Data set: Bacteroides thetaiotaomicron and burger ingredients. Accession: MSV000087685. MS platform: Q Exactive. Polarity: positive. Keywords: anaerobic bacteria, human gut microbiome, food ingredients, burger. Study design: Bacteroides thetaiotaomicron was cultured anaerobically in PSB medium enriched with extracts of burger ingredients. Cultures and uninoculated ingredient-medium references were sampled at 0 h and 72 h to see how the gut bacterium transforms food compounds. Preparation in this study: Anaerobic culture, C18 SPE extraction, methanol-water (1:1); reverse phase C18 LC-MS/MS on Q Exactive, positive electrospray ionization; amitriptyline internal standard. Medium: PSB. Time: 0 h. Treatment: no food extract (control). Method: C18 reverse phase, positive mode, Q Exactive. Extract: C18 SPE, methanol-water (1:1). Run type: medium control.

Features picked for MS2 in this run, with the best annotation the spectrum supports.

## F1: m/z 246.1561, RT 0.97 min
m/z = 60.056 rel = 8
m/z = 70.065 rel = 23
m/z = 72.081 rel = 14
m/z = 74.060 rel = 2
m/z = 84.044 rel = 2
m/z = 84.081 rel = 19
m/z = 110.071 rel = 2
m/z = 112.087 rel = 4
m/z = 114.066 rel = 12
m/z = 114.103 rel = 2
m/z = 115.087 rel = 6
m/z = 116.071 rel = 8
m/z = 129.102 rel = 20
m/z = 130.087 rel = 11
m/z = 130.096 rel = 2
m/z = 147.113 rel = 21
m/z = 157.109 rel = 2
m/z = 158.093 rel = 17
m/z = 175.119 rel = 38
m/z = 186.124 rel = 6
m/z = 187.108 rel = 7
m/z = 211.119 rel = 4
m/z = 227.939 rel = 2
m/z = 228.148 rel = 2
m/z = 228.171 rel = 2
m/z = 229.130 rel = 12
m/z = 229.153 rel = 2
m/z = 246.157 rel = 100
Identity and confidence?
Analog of Valylarginine (CC(C)C(N)C(=O)NC(CCCN=C(N)N)C(=O)O); mass difference -28.0313, -C2H4. So [M+H]+ of C9H19N5O3. The link is tentative.
Peaks:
70.065 C4H8N+
72.081 C4H10N+
84.081 C5H10N+
110.071 C5H8N3+
112.087 C5H10N3+
114.066 C4H8N3O+
114.103 C5H12N3+
115.087 C5H11N2O+
116.071 C5H10NO2+
129.102 C6H13N2O+
157.109 C6H13N4O+ (loss of C3H7NO2)
158.093 C6H12N3O2+ (loss of C3H8N2O)
175.119 C6H15N4O2+ (loss of C3H5NO)
186.124 C8H16N3O2+ (loss of CH4N2O)
187.108 C8H15N2O3+ (loss of CH5N3)
211.119 C9H15N4O2+ (loss of H2O + NH3)
229.130 C9H17N4O3+ (loss of NH3)
246.157 precursor

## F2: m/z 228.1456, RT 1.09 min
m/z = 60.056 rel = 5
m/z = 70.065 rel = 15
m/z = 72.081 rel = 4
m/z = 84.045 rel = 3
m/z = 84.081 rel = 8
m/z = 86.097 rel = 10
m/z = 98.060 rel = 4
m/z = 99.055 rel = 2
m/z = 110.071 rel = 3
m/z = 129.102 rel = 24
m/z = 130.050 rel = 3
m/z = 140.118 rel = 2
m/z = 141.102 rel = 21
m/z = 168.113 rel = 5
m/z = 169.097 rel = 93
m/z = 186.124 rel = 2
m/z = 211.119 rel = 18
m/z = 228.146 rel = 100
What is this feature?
Likely formula C9H17N5O2 ([M+H]+, ion C9H18N5O2+). Class: Carboxylic acids and derivatives.
Chance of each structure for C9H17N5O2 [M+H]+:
CC1NC(=O)C(CCCNC(=N)N)NC1=O (in silico) (0.13)
not listed (0.87)
Peaks:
70.065 C4H8N+
72.081 C4H10N+
84.081 C5H10N+
86.097 C5H12N+
129.102 C6H13N2O+ (loss of C3H5N3O)
141.102 C7H13N2O+ (loss of C2H5N3O)
168.113 C8H14N3O+ (loss of CH4N2O)
169.097 C8H13N2O2+ (loss of CH5N3)
211.119 C9H15N4O2+ (loss of NH3)
228.146 precursor

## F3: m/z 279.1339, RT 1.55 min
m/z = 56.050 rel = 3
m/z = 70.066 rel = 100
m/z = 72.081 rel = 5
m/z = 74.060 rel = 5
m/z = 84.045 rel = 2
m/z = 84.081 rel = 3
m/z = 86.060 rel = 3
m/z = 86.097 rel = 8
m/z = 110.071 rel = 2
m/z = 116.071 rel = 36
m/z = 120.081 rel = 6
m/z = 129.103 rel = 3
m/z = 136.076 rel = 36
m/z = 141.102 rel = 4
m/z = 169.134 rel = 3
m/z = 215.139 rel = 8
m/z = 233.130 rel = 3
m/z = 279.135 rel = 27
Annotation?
Likely formula C14H18N2O4 ([M+H]+, ion C14H19N2O4+). Class: Carboxylic acids and derivatives.
Chance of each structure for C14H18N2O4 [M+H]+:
tyrosyl-proline, NC(Cc1ccc(O)cc1)C(=O)N1CCCC1C(=O)O (0.30)
prolyltyrosine, O=C(O)C(Cc1ccc(O)cc1)NC(=O)C1CCCN1 (0.12)
not listed (0.58)
Peaks:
70.066 C4H8N+
72.081 C4H10N+
74.060 C3H8NO+
86.097 C5H12N+
116.071 C5H10NO2+
120.081 C8H10N+
136.076 C8H10NO+
279.135 precursor

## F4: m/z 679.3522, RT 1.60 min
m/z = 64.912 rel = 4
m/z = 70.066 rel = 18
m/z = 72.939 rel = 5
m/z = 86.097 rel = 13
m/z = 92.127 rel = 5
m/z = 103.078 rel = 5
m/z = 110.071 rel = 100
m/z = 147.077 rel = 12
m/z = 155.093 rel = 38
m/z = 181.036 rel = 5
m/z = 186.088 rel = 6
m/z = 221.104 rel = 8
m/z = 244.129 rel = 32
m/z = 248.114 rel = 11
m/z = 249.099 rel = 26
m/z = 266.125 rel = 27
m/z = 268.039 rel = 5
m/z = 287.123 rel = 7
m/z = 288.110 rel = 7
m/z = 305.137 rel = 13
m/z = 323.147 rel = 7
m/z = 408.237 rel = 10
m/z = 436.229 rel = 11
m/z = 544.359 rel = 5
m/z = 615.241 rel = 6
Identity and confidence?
Likely formula C29H46N10O9 ([M+H]+, ion C29H47N10O9+). Class: Polypeptides.
Chance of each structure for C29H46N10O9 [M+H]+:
CC(C)CC(NC(=O)CNC(=O)C(CCC(N)=O)NC(=O)C(N)Cc1cnc[nH]1)C(=O)N1CCCC1C(=O)NC(CCC(N)=O)C(=O)O (0.30)
CCC(C)C(NC(=O)CNC(=O)C(CCC(N)=O)NC(=O)C(N)Cc1cnc[nH]1)C(=O)N1CCCC1C(=O)NC(CCC(N)=O)C(=O)O (in silico) (0.05)
not listed (0.65)
Peaks:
70.066 C4H8N+
86.097 C5H12N+
110.071 C5H8N3+
147.077 C5H11N2O3+
155.093 C6H11N4O+
181.036 C6H5N4O3+
186.088 C7H12N3O3+
221.104 C10H13N4O2+
244.129 C10H18N3O4+
249.099 C11H13N4O3+
266.125 C11H16N5O3+
288.110 C13H14N5O3+
305.137 C13H17N6O3+

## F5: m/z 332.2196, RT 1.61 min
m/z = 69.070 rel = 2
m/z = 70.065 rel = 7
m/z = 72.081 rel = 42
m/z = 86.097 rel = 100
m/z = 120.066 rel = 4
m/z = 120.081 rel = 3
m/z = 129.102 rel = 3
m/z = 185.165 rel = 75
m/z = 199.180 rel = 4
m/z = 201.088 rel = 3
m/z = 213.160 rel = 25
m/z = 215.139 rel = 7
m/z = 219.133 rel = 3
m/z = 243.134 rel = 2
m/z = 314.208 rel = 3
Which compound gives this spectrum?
Likely formula C15H29N3O5 ([M+H]+, ion C15H30N3O5+).
Chance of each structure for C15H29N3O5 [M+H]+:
Leu-Val-Thr, CC(C)CC(N)C(=O)NC(C(=O)NC(C(=O)O)C(C)O)C(C)C (0.09)
Ile-Val-Thr, CCC(C)C(N)C(=O)NC(C(=O)NC(C(=O)O)C(C)O)C(C)C (0.03)
not listed (0.88)
Peaks:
70.065 C4H8N+
72.081 C4H10N+
86.097 C5H12N+
185.165 C10H21N2O+
213.160 C11H21N2O2+
215.139 C10H19N2O3+

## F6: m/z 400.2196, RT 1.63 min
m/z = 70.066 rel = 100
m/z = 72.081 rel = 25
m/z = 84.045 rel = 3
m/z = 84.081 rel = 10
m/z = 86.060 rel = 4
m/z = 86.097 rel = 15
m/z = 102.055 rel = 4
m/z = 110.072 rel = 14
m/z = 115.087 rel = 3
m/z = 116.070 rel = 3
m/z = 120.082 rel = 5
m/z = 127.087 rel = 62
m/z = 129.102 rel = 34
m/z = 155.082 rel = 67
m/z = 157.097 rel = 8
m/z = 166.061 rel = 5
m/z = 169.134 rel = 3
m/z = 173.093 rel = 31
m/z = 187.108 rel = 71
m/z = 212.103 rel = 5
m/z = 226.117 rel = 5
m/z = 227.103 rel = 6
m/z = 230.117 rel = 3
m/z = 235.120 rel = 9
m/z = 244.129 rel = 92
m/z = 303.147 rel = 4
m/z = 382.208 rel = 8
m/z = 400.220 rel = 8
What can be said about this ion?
Likely formula C17H29N5O6 ([M+H]+, ion C17H30N5O6+). Class: Polypeptides.
Peaks:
70.066 C4H8N+
72.081 C4H10N+
84.081 C5H10N+
86.060 C4H8NO+
86.097 C5H12N+
110.072 C5H8N3+
120.082 C8H10N+
127.087 C6H11N2O+
129.102 C6H13N2O+
155.082 C7H11N2O2+
157.097 C7H13N2O2+
166.061 C7H8N3O2+
173.093 C7H13N2O3+
187.108 C8H15N2O3+
212.103 C9H14N3O3+
227.103 C10H15N2O4+
235.120 C11H15N4O2+
244.129 C10H18N3O4+
382.208 C17H28N5O5+ (loss of H2O)
400.220 precursor

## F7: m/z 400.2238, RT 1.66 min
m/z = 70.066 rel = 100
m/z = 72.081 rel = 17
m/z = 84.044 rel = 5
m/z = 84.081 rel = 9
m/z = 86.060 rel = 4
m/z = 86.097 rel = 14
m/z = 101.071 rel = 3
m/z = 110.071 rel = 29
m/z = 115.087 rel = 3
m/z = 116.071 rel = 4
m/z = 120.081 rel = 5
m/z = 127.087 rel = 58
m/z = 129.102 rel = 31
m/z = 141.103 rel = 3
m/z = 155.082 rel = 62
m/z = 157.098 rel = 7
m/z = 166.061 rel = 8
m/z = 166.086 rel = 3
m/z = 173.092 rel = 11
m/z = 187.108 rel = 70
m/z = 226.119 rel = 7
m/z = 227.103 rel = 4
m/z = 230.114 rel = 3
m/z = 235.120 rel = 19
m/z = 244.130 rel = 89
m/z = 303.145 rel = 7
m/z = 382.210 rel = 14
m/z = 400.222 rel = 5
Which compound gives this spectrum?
Level 4: C22H29N3O4 | [M+H]+.
Peaks:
70.066 C4H8N+
72.081 C4H10N+
84.044 C4H6NO+
84.081 C5H10N+
86.097 C5H12N+
110.071 C5H8N3+
120.081 C8H10N+
127.087 C6H11N2O+
129.102 C6H13N2O+
155.082 C7H11N2O2+
157.098 C7H13N2O2+
166.061 C7H8N3O2+
173.092 C7H13N2O3+
187.108 C8H15N2O3+
226.119 C10H16N3O3+
235.120 C13H17NO3+•
244.130 C10H18N3O4+
400.222 precursor

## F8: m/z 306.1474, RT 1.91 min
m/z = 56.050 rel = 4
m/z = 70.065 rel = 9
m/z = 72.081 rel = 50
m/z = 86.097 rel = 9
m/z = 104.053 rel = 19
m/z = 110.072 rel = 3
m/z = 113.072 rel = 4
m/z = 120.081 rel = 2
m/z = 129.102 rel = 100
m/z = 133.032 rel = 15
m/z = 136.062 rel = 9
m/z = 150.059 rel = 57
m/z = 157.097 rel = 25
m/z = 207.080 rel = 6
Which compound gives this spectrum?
Likely formula C12H23N3O4S ([M+H]+, ion C12H24N3O4S+). Class: Carboxylic acids and derivatives.
Chance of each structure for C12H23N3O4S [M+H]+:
Val-Gly-Met, CSCCC(NC(=O)CNC(=O)C(N)C(C)C)C(=O)O (0.23)
Gly-Val-Met, CSCCC(NC(=O)C(NC(=O)CN)C(C)C)C(=O)O (0.10)
not listed (0.67)
Peaks:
56.050 C3H6N+
70.065 C4H8N+
72.081 C4H10N+
86.097 C5H12N+
104.053 C4H10NS+
113.072 C5H9N2O+
129.102 C6H13N2O+
133.032 C5H9O2S+
150.059 C5H12NO2S+
157.097 C7H13N2O2+
207.080 C7H15N2O3S+ (loss of C5H9NO)
